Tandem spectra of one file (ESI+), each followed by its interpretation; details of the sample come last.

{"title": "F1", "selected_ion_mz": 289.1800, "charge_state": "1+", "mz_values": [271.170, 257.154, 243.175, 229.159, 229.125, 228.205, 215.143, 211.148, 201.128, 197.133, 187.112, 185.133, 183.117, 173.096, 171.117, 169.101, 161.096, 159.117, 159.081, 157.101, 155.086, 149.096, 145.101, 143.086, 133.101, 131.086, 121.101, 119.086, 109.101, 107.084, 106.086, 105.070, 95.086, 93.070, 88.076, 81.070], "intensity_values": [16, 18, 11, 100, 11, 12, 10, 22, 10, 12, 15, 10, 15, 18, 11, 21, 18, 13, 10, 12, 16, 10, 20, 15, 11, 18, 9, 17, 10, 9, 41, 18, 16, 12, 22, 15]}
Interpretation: The ion is C18H25O3+. Estimated probability 0.99. It comes off at 9.7 min.
Peak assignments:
  81.070 C6H9+
  93.070 C7H9+ loss of C11H16O3
  95.086 C7H11+ loss of C11H14O3
  105.070 C8H9+ loss of C10H16O3
  109.101 C8H13+ loss of C10H12O3
  119.086 C9H11+ loss of C9H14O3
  121.101 C9H13+ loss of C9H12O3
  131.086 C10H11+ loss of C8H14O3
  133.101 C10H13+ loss of C8H12O3
  143.086 C11H11+ loss of C7H14O3
  145.101 C11H13+ loss of C7H12O3
  149.096 C10H13O+ loss of C8H12O2
  155.086 C12H11+ loss of C6H14O3
  157.101 C12H13+ loss of C6H12O3
  159.081 C11H11O+ loss of C7H14O2
  159.117 C12H15+ loss of C6H10O3
  161.096 C11H13O+ loss of C7H12O2
  169.101 C13H13+ loss of C5H12O3
  171.117 C13H15+ loss of C5H10O3
  173.096 C12H13O+ loss of C6H12O2
  183.117 C14H15+ loss of C4H10O3
  185.133 C14H17+ loss of C4H8O3
  187.112 C13H15O+ loss of C5H10O2
  197.133 C15H17+ loss of C3H8O3
  201.128 C14H17O+ loss of C4H8O2
  211.148 C16H19+ loss of C2H6O3
  215.143 C15H19O+ loss of C3H6O2
  229.159 C16H21O+ loss of C2H4O2
  243.175 C17H23O+ loss of CH2O2
  257.154 C17H21O2+ loss of CH4O
  271.170 C18H23O2+ loss of H2O

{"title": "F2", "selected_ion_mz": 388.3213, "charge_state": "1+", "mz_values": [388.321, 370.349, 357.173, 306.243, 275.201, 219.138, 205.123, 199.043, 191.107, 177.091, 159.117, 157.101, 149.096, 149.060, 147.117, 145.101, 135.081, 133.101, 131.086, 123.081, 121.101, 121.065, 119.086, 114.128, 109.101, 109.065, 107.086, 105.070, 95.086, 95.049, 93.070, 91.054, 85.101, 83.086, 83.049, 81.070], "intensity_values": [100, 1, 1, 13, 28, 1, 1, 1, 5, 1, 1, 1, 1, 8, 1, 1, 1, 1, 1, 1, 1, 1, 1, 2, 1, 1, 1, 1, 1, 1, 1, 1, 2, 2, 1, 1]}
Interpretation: The ion is C25H42NO2+. Estimated probability 0.99. It comes off at 9.8 min.
Peak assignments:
  83.086 C6H11+
  85.101 C6H13+
  95.086 C7H11+
  107.086 C8H11+
  109.101 C8H13+
  114.128 C7H16N+
  149.060 C9H9O2+
  191.107 C12H15O2+ loss of C13H27N
  205.123 C13H17O2+ loss of C12H25N
  275.201 C18H27O2+ loss of C7H15N
  306.243 C19H32NO2+ loss of C6H10
  388.321 precursor

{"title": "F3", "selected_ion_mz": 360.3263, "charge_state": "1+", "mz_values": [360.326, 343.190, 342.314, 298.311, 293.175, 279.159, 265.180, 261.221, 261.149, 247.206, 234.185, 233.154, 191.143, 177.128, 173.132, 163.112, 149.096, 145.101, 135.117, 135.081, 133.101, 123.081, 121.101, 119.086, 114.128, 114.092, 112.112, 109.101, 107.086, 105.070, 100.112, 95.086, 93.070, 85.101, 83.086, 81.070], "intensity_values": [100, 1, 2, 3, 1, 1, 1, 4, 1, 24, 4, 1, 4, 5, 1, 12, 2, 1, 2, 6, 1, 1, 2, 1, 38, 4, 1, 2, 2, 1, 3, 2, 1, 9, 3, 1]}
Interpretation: C24H42NO+; most likely C24H41NO as [M+H]+. No structure assigned. Estimated probability 0.72. It comes off at 9.8 min.
Peak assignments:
  83.086 C6H11+
  85.101 C6H13+
  95.086 C7H11+
  100.112 C6H14N+
  107.086 C8H11+
  109.101 C8H13+
  114.092 C6H12NO+
  114.128 C7H16N+
  121.101 C9H13+
  135.081 C9H11O+
  135.117 C10H15+
  149.096 C10H13O+
  163.112 C11H15O+ loss of C13H27N
  177.128 C12H17O+ loss of C12H25N
  191.143 C13H19O+ loss of C11H23N
  234.185 C15H24NO+ loss of C9H18
  247.206 C17H27O+ loss of C7H15N
  261.221 C18H29O+ loss of C6H13N
  360.326 precursor

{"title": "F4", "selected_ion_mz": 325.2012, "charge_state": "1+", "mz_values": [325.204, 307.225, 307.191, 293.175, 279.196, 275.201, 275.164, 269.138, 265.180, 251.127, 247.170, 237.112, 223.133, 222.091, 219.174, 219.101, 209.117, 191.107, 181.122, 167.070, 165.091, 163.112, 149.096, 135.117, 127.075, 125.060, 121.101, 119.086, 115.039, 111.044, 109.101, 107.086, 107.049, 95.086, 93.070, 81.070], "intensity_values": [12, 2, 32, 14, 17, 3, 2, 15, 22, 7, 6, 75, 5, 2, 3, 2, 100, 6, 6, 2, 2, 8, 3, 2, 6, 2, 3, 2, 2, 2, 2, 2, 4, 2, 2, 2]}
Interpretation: The ion is C18H29O5+. Estimated probability 0.97. It comes off at 9.8 min.
Peak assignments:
  127.075 C7H11O2+ loss of C11H18O3
  163.112 C11H15O+ loss of C7H14O4
  181.122 C11H17O2+ loss of C7H12O3
  191.107 C12H15O2+ loss of C6H14O3
  209.117 C12H17O3+ loss of C6H12O2
  223.133 C13H19O3+ loss of C5H10O2
  237.112 C13H17O4+ loss of C5H12O
  247.170 C16H23O2+ loss of C2H6O3
  251.127 C14H19O4+ loss of C4H10O
  265.180 C16H25O3+ loss of C2H4O2
  269.138 C14H21O5+ loss of C4H8
  279.196 C17H27O3+ loss of CH2O2
  293.175 C17H25O4+ loss of CH4O
  307.191 C18H27O4+ loss of H2O
  325.204 precursor

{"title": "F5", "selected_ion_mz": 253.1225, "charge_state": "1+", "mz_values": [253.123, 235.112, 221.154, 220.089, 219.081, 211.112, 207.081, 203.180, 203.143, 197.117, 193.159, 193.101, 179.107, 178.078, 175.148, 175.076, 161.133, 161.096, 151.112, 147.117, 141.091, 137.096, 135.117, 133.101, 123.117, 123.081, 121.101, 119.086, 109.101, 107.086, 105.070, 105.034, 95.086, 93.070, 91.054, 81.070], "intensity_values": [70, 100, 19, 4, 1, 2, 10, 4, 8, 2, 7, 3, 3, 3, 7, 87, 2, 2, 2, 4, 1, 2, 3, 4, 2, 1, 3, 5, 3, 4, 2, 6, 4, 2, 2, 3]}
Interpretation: C17H17O2+; most likely C17H16O2 as [M+H]+. No structure assigned. Estimated probability 0.95. It comes off at 9.9 min.
Peak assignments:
  105.034 C7H5O+ loss of C10H12O
  119.086 C9H11+ loss of C8H6O2
  175.076 C11H11O2+ loss of C6H6
  207.081 C15H11O+ loss of C2H6O
  235.112 C17H15O+ loss of H2O
  253.123 precursor

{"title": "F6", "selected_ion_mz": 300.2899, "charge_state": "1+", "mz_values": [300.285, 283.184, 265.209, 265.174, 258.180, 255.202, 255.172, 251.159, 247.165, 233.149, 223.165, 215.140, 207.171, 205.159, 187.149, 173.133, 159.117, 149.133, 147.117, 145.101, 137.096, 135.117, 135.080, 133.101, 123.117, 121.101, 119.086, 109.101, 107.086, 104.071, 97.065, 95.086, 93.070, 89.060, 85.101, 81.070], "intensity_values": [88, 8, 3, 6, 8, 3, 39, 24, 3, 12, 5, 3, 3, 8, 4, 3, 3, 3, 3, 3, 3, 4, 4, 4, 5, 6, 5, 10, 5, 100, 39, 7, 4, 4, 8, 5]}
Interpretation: The ion is C18H38NO2+. Estimated probability 0.99. It comes off at 9.9 min.
Peak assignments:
  81.070 C6H9+
  85.101 C6H13+
  93.070 C7H9+
  95.086 C7H11+
  97.065 C6H9O+
  104.071 C4H10NO2+ loss of C14H28
  107.086 C8H11+ loss of C10H27NO2
  109.101 C8H13+ loss of C10H25NO2
  119.086 C9H11+ loss of C9H27NO2
  121.101 C9H13+ loss of C9H25NO2
  123.117 C9H15+ loss of C9H23NO2

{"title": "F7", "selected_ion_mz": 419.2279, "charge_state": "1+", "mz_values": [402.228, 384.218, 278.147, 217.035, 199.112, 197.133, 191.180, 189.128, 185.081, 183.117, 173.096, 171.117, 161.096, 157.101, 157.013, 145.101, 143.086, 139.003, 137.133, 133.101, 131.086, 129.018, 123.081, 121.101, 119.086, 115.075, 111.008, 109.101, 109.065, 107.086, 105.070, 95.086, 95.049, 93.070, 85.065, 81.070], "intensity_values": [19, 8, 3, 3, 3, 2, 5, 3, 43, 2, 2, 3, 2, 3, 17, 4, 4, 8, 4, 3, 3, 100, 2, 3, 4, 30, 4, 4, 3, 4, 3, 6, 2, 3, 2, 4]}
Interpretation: C20H35O9+; most likely C20H34O9 as [M+H]+. No structure assigned. Likely class: Carboxylic acids and derivatives. Estimated probability 0.97. It comes off at 10.0 min.
Chance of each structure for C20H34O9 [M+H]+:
  CCCCOC(=O)COC(=O)CC(O)(CC(=O)OCCCC)C(=O)OCCCC, p=9%
  CCCCOC(=O)COC(=O)C(O)(CC(=O)OCCCC)CC(=O)OCCCC, p=7%
  something else, p=84%
Peak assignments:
  81.070 C6H9+
  95.086 C7H11+
  115.075 C6H11O2+
  129.018 C5H5O4+
  143.086 C11H11+
  157.013 C6H5O5+
  185.081 C9H13O4+
  191.180 C14H23+

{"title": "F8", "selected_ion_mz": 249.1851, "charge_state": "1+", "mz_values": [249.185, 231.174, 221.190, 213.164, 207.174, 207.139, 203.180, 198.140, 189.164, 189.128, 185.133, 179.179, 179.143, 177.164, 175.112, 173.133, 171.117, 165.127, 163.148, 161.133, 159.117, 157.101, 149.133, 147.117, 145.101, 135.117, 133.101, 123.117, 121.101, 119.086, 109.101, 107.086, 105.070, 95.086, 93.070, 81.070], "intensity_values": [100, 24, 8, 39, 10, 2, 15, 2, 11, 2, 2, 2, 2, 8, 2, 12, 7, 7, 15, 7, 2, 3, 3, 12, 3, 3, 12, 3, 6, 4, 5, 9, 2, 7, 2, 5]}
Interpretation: C16H25O2+; most likely C16H24O2 as [M+H]+. No structure assigned. Estimated probability 0.77. It comes off at 10.0 min.
Peak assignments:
  81.070 C6H9+ loss of C10H16O2
  93.070 C7H9+ loss of C9H16O2
  95.086 C7H11+ loss of C9H14O2
  105.070 C8H9+ loss of C8H16O2
  107.086 C8H11+ loss of C8H14O2
  109.101 C8H13+ loss of C8H12O2
  119.086 C9H11+ loss of C7H14O2
  121.101 C9H13+ loss of C7H12O2
  123.117 C9H15+ loss of C7H10O2
  133.101 C10H13+ loss of C6H12O2
  135.117 C10H15+ loss of C6H10O2
  145.101 C11H13+ loss of C5H12O2
  147.117 C11H15+ loss of C5H10O2
  149.133 C11H17+ loss of C5H8O2
  159.117 C12H15+ loss of C4H10O2
  161.133 C12H17+ loss of C4H8O2
  163.148 C12H19+ loss of C4H6O2
  165.127 C11H17O+ loss of C5H8O
  171.117 C13H15+ loss of C3H10O2
  173.133 C13H17+ loss of C3H8O2
  175.112 C12H15O+ loss of C4H10O
  177.164 C13H21+ loss of C3H4O2
  179.143 C12H19O+ loss of C4H6O
  179.179 C13H23+ loss of C3H2O2
  185.133 C14H17+ loss of C2H8O2
  189.128 C13H17O+ loss of C3H8O
  189.164 C14H21+ loss of C2H4O2
  203.180 C15H23+ loss of CH2O2
  207.174 C14H23O+ loss of C2H2O
  213.164 C16H21+ loss of 2 H2O
  221.190 C15H25O+ loss of CO
  231.174 C16H23O+ loss of H2O
  249.185 precursor

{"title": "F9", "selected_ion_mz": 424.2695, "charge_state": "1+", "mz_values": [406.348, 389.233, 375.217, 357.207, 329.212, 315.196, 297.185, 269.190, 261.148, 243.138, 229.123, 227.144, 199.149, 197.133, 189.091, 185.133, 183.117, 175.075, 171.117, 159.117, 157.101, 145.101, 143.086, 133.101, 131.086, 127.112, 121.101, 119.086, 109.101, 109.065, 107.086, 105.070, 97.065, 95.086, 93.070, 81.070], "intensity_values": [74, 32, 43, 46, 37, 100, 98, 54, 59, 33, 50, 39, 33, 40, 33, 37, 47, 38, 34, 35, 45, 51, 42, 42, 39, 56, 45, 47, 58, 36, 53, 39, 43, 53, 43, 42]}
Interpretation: C23H38NO6+; most likely C23H34O6 as [M+NH4]+. No structure assigned. Estimated probability 0.97. It comes off at 10.1 min.
Peak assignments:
  81.070 C6H9+
  93.070 C7H9+
  95.086 C7H11+
  97.065 C6H9O+
  105.070 C8H9+
  107.086 C8H11+
  109.065 C7H9O+
  109.101 C8H13+
  119.086 C9H11+
  121.101 C9H13+
  127.112 C8H15O+
  131.086 C10H11+
  133.101 C10H13+
  143.086 C11H11+
  145.101 C11H13+
  157.101 C12H13+
  159.117 C12H15+
  171.117 C13H15+
  175.075 C11H11O2+
  183.117 C14H15+
  185.133 C14H17+
  189.091 C12H13O2+
  197.133 C15H17+
  199.149 C15H19+
  227.144 C16H19O+ loss of C7H19NO5
  229.123 C15H17O2+ loss of C8H21NO4
  261.148 C16H21O3+ loss of C7H17NO3
  297.185 C20H25O2+ loss of C3H13NO4
  315.196 C20H27O3+ loss of C3H11NO3
  329.212 C21H29O3+ loss of C2H9NO3
  357.207 C22H29O4+ loss of CH9NO2
  375.217 C22H31O5+ loss of CH7NO
  389.233 C23H33O5+ loss of H2O + NH3

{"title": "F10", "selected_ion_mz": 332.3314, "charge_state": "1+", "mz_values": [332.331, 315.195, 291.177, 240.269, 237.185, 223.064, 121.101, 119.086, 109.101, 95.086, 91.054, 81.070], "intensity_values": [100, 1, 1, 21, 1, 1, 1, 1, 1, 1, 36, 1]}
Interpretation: Benzyl-dimethyl-tetradecylammonium, CCCCCCCCCCCCCC[N+](C)(C)Cc1ccccc1 or a close isomer (C23H42N, [M]+). Estimated probability 0.98. It comes off at 10.1 min.
Chance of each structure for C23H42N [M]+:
  Benzyl-dimethyl-tetradecylammonium, CCCCCCCCCCCCCC[N+](C)(C)Cc1ccccc1, p=98%
  something else, p=2%
Peak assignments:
  91.054 C7H7+
  240.269 C16H34N+ loss of C7H8
  332.331 precursor

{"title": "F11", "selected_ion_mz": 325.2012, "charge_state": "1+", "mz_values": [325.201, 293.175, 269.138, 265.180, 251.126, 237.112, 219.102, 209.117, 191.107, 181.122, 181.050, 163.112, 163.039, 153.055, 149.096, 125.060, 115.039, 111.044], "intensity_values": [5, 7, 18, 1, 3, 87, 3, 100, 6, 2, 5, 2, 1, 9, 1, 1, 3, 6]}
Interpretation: Tentative composition C18H29O5+. Estimated probability 0.84. It comes off at 10.2 min.
Peak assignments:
  111.044 C6H7O2+
  153.055 C8H9O3+ loss of C10H20O2
  181.050 C9H9O4+ loss of C9H20O
  191.107 C12H15O2+ loss of C6H14O3
  209.117 C12H17O3+ loss of C6H12O2
  237.112 C13H17O4+ loss of C5H12O
  269.138 C14H21O5+ loss of C4H8
  293.175 C17H25O4+ loss of CH4O
  325.201 precursor

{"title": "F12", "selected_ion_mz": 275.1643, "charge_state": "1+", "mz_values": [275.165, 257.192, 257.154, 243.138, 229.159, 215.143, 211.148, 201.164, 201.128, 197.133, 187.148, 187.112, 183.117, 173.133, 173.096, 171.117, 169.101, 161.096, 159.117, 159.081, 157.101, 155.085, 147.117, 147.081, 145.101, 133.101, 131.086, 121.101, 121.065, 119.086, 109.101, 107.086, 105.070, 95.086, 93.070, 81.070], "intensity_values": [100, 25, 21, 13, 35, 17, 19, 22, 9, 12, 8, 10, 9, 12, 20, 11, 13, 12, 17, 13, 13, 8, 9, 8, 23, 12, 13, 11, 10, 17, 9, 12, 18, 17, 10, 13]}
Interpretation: The ion is C17H23O3+. Estimated probability 1.00. It comes off at 10.2 min.
Peak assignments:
  81.070 C6H9+ loss of C11H14O3
  93.070 C7H9+ loss of C10H14O3
  95.086 C7H11+ loss of C10H12O3
  105.070 C8H9+ loss of C9H14O3
  107.086 C8H11+ loss of C9H12O3
  109.101 C8H13+ loss of C9H10O3
  119.086 C9H11+ loss of C8H12O3
  121.065 C8H9O+ loss of C9H14O2
  121.101 C9H13+ loss of C8H10O3
  131.086 C10H11+ loss of C7H12O3
  133.101 C10H13+ loss of C7H10O3
  145.101 C11H13+ loss of C6H10O3
  147.081 C10H11O+ loss of C7H12O2
  147.117 C11H15+ loss of C6H8O3
  155.085 C12H11+ loss of C5H12O3
  157.101 C12H13+ loss of C5H10O3
  159.081 C11H11O+ loss of C6H12O2
  159.117 C12H15+ loss of C5H8O3
  161.096 C11H13O+ loss of C6H10O2
  169.101 C13H13+ loss of C4H10O3
  171.117 C13H15+ loss of C4H8O3
  173.096 C12H13O+ loss of C5H10O2
  173.133 C13H17+ loss of C4H6O3
  183.117 C14H15+ loss of C3H8O3
  187.112 C13H15O+ loss of C4H8O2
  187.148 C14H19+ loss of C3H4O3
  197.133 C15H17+ loss of C2H6O3
  201.128 C14H17O+ loss of C3H6O2
  201.164 C15H21+ loss of C2H2O3
  211.148 C16H19+ loss of CH2O2 + H2O
  215.143 C15H19O+ loss of C2H4O2
  229.159 C16H21O+ loss of CH2O2
  243.138 C16H19O2+ loss of CH4O
  257.154 C17H21O2+ loss of H2O
  275.165 precursor

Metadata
Source given for the study: environmental samples
MS platform: Q Exactive
Preparation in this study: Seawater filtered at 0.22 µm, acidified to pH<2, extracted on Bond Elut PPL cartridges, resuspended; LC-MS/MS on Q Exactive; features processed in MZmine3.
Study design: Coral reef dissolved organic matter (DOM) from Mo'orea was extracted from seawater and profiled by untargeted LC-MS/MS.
Method: Q Exactive LC-MS/MS, PPL extract
Material: seawater DOM (PPL extract)
Setting: coral reef, Mo'orea
Dataset: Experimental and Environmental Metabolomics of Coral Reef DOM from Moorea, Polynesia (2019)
